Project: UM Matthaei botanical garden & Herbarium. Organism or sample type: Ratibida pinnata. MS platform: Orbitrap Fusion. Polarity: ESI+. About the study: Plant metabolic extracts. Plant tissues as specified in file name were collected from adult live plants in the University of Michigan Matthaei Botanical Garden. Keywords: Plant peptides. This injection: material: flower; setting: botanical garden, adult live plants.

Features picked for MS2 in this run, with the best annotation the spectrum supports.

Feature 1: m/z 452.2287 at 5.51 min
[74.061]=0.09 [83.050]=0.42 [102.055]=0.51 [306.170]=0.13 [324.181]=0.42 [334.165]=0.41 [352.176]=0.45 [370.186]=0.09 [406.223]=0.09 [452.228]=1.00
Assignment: Best ion formula, uncertain: C23H34NO8+.
Peaks:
- m/z 452.228 C23H34NO8+ precursor
- m/z 406.223 C22H32NO6+ loss of CH2O2
- m/z 370.186 C18H28NO7+ loss of C5H6O
- m/z 352.176 C18H26NO6+
- m/z 334.165 C18H24NO5+
- m/z 324.181 C17H26NO5+
- m/z 306.170 C17H24NO4+
- m/z 102.055 C4H8NO2+
- m/z 83.050 C5H7O+
- m/z 74.061 C3H8NO+

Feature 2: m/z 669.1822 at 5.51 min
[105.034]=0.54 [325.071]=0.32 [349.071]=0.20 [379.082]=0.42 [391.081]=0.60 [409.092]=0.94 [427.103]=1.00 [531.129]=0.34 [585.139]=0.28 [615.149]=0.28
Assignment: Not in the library, but it fragments like Isoschaftoside (O=c1cc(-c2ccc(O)cc2)oc2c(C3OC(CO)C(O)C(O)C3O)c(O)c(C3OCC(O)C(O)C3O)c(O)c12) offset by +104.0262 = +C7H4O. Likely C33H32O15, observed as [M+H]+. Treat the relationship as a lead only.
Peaks:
- m/z 615.149 C33H27O12+ loss of 3 H2O
- m/z 585.139 C32H25O11+ loss of CH8O4
- m/z 531.129 C29H23O10+
- m/z 427.103 C22H19O9+
- m/z 409.092 C22H17O8+
- m/z 391.081 C22H15O7+
- m/z 379.082 C21H15O7+
- m/z 349.071 C20H13O6+
- m/z 325.071 C18H13O6+

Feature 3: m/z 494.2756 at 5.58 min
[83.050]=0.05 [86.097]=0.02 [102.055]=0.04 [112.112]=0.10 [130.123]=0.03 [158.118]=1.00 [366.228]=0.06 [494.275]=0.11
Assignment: Level 4: C26H40NO8+.
Peaks:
- m/z 494.275 C26H40NO8+ precursor
- m/z 366.228 C20H32NO5+
- m/z 158.118 C8H16NO2+
- m/z 112.112 C7H14N+
- m/z 83.050 C5H7O+

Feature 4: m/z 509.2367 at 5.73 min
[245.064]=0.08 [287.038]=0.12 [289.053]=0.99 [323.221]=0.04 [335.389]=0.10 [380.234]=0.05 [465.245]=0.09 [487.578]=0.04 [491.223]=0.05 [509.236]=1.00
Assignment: Likely formula C24H38O10 ([M+Na]+, ion C24H38NaO10+).
Peaks:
- m/z 509.236 C24H38NaO10+ precursor
- m/z 465.245 C23H38NaO8+ loss of CO2
- m/z 323.221 C19H31O4+
- m/z 289.053 C9H14NaO9+
- m/z 287.038 C9H12NaO9+
- m/z 245.064 C8H14NaO7+

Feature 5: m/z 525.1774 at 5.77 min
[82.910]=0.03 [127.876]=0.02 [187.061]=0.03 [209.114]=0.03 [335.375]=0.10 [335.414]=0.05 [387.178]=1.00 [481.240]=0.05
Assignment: Unassigned.

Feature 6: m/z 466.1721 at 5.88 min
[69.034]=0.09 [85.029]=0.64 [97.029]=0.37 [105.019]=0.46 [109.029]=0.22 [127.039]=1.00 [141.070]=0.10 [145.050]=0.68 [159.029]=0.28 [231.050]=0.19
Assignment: Likely formula C22H24O10 ([M+NH4]+, ion C22H28NO10+).
Peaks:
- m/z 231.050 C9H11O7+
- m/z 159.029 C6H7O5+
- m/z 145.050 C6H9O4+
- m/z 141.070 C11H9+
- m/z 127.039 C6H7O3+
- m/z 109.029 C6H5O2+
- m/z 105.019 C3H5O4+
- m/z 97.029 C5H5O2+
- m/z 85.029 C4H5O2+
- m/z 69.034 C4H5O+
Structure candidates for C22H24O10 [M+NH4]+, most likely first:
- O=C(O)CC(=O)OCC1OC(OCc2cccc(Oc3ccccc3)c2)C(O)C(O)C1O (in silico), p=0.12
- not listed, p=0.88

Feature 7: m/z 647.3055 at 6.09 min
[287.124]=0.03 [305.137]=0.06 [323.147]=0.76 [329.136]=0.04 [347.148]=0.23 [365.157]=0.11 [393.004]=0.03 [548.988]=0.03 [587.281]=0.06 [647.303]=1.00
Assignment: Likely formula C32H48O12 ([M+Na]+, ion C32H48NaO12+). Likely class: Organooxygen compounds.
Peaks:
- m/z 647.303 C32H48NaO12+ precursor
- m/z 587.281 C30H44NaO10+ loss of C2H4O2
- m/z 365.157 C17H26NaO7+
- m/z 329.136 C17H22NaO5+
- m/z 323.147 C15H24NaO6+
- m/z 305.137 C15H22NaO5+

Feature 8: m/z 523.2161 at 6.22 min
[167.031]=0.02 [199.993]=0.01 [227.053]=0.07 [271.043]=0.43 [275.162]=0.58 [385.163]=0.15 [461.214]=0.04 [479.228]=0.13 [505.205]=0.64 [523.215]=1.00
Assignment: Likely formula C24H36O11 ([M+Na]+, ion C24H36NaO11+).
Peaks:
- m/z 523.215 C24H36NaO11+ precursor
- m/z 505.205 C24H34NaO10+ loss of H2O
- m/z 479.228 C23H36NaO9+ loss of CO2
- m/z 461.214 C23H34NaO8+ loss of CH2O3
- m/z 385.163 C20H26NaO6+
- m/z 275.162 C15H24NaO3+
- m/z 271.043 C9H12NaO8+
- m/z 227.053 C8H12NaO6+

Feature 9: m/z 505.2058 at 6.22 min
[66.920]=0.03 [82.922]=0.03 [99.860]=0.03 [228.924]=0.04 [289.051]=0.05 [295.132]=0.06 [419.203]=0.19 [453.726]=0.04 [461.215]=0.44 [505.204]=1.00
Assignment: Likely formula C24H34O10 ([M+Na]+, ion C24H34NaO10+). Likely class: Prenol lipids.
Peaks:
- m/z 505.204 C24H34NaO10+ precursor
- m/z 461.215 C23H34NaO8+ loss of CO2
- m/z 419.203 C21H32NaO7+ loss of C3H2O3
- m/z 295.132 C17H20NaO3+

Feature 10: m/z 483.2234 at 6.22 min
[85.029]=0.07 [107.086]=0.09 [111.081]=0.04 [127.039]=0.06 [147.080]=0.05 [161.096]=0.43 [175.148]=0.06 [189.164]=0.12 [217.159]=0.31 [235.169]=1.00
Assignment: Ion formula C24H35O10+; adduct and structure open.
Peaks:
- m/z 235.169 C15H23O2+
- m/z 217.159 C15H21O+
- m/z 189.164 C14H21+
- m/z 175.148 C13H19+
- m/z 161.096 C11H13O+
- m/z 147.080 C10H11O+
- m/z 127.039 C6H7O3+
- m/z 111.081 C7H11O+
- m/z 107.086 C8H11+
- m/z 85.029 C4H5O2+

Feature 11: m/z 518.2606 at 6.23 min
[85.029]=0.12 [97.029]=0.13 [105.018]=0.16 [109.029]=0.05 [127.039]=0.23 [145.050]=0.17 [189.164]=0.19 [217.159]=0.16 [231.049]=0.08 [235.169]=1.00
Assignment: Likely formula C24H36O11 ([M+NH4]+, ion C24H40NO11+). Likely class: Prenol lipids.
Peaks:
- m/z 235.169 C15H23O2+
- m/z 231.049 C9H11O7+
- m/z 217.159 C15H21O+
- m/z 189.164 C14H21+
- m/z 145.050 C6H9O4+
- m/z 127.039 C6H7O3+
- m/z 109.029 C6H5O2+
- m/z 105.018 C3H5O4+
- m/z 97.029 C5H5O2+
- m/z 85.029 C4H5O2+

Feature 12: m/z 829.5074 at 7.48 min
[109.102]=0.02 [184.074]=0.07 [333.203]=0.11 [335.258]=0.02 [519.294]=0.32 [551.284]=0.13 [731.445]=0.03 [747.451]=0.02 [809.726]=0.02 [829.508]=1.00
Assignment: Not annotated.

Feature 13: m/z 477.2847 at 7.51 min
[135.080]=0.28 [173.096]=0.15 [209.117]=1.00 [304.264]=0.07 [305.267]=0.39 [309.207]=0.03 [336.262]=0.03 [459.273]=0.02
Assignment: Likely formula C27H40O7 ([M+H]+, ion C27H41O7+).
Peaks:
- m/z 209.117 C12H17O3+
- m/z 173.096 C12H13O+
- m/z 135.080 C9H11O+
Structure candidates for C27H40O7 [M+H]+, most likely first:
- CCCCOCCOCC(O)COc1ccc(C(C)(C)c2ccc(OCC(O)CO)cc2)cc1, p=0.49
- not listed, p=0.51

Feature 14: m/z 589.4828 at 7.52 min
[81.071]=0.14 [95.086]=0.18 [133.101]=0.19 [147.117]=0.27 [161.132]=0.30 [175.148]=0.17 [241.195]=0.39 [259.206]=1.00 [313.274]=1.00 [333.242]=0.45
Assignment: Ion formula C37H65O5+; adduct and structure open. Likely class: Glycerolipids.
Peaks:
- m/z 333.242 C21H33O3+
- m/z 313.274 C19H37O3+
- m/z 259.206 C18H27O+
- m/z 241.195 C18H25+
- m/z 175.148 C13H19+
- m/z 161.132 C12H17+
- m/z 147.117 C11H15+
- m/z 133.101 C10H13+
- m/z 95.086 C7H11+
- m/z 81.071 C6H9+

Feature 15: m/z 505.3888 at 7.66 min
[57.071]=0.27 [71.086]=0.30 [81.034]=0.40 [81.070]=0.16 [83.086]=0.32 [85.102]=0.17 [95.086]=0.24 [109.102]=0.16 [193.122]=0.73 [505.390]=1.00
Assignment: Ion formula C31H53O5+; adduct and structure open.
Peaks:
- m/z 505.390 C31H53O5+ precursor
- m/z 193.122 C12H17O2+
- m/z 109.102 C8H13+
- m/z 95.086 C7H11+
- m/z 85.102 C6H13+
- m/z 83.086 C6H11+
- m/z 81.070 C6H9+
- m/z 81.034 C5H5O+
- m/z 71.086 C5H11+
- m/z 57.071 C4H9+

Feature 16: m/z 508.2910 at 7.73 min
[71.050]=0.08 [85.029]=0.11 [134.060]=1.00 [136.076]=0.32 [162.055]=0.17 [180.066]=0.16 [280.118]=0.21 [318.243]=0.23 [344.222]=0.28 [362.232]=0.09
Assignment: Likely formula C27H41NO8 ([M+H]+, ion C27H42NO8+).
Peaks:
- m/z 362.232 C21H32NO4+
- m/z 344.222 C21H30NO3+
- m/z 318.243 C20H32NO2+
- m/z 280.118 C14H18NO5+
- m/z 180.066 C9H10NO3+
- m/z 162.055 C9H8NO2+
- m/z 136.076 C8H10NO+
- m/z 134.060 C8H8NO+
- m/z 85.029 C4H5O2+
- m/z 71.050 C4H7O+
Structure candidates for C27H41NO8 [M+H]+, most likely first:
- CCCCCCCCCCCC(=O)NC(=Cc1ccc(OC2OC(C)C(O)C(O)C2O)cc1)C(=O)O (in silico), p=0.19
- not listed, p=0.81

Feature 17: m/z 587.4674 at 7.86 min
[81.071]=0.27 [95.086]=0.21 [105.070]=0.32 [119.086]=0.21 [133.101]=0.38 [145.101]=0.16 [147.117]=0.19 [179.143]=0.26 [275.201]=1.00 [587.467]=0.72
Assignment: Ion formula C37H63O5+; adduct and structure open.
Peaks:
- m/z 587.467 C37H63O5+ precursor
- m/z 275.201 C18H27O2+
- m/z 179.143 C12H19O+
- m/z 147.117 C11H15+
- m/z 145.101 C11H13+
- m/z 133.101 C10H13+
- m/z 119.086 C9H11+
- m/z 105.070 C8H9+
- m/z 95.086 C7H11+
- m/z 81.071 C6H9+

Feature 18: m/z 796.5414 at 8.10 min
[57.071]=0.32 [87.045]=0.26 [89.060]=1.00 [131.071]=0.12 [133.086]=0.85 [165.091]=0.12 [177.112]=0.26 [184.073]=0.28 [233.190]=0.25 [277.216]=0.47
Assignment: Likely formula C40H74O14 ([M+NH4]+, ion C40H78NO14+). Likely class: Benzene and substituted derivatives.
Peaks:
- m/z 277.216 C18H29O2+
- m/z 233.190 C16H25O+
- m/z 184.073 C9H12O4+•
- m/z 177.112 C8H17O4+
- m/z 165.091 C10H13O2+
- m/z 133.086 C6H13O3+
- m/z 131.071 C6H11O3+
- m/z 89.060 C4H9O2+
- m/z 87.045 C4H7O2+
- m/z 57.071 C4H9+
Structure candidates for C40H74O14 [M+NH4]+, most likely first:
- Triton X-100.13, CC(C)(C)CC(C)(C)c1ccc(OCCOCCOCCOCCOCCOCCOCCOCCOCCOCCOCCOCCOCCO)cc1, p=0.48
- CCCCCCCCc1ccc(OCCOCCOCCOCCOCCOCCOCCOCCOCCOCCOCCOCCOCCO)cc1, p=0.15
- not listed, p=0.37

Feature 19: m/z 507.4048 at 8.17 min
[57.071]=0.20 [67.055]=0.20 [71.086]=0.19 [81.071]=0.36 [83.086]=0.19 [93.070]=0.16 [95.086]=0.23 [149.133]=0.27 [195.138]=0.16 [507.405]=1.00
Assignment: Ion formula C31H55O5+; adduct and structure open.
Peaks:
- m/z 507.405 C31H55O5+ precursor
- m/z 195.138 C12H19O2+
- m/z 149.133 C11H17+
- m/z 95.086 C7H11+
- m/z 93.070 C7H9+
- m/z 83.086 C6H11+
- m/z 81.071 C6H9+
- m/z 71.086 C5H11+
- m/z 67.055 C5H7+
- m/z 57.071 C4H9+
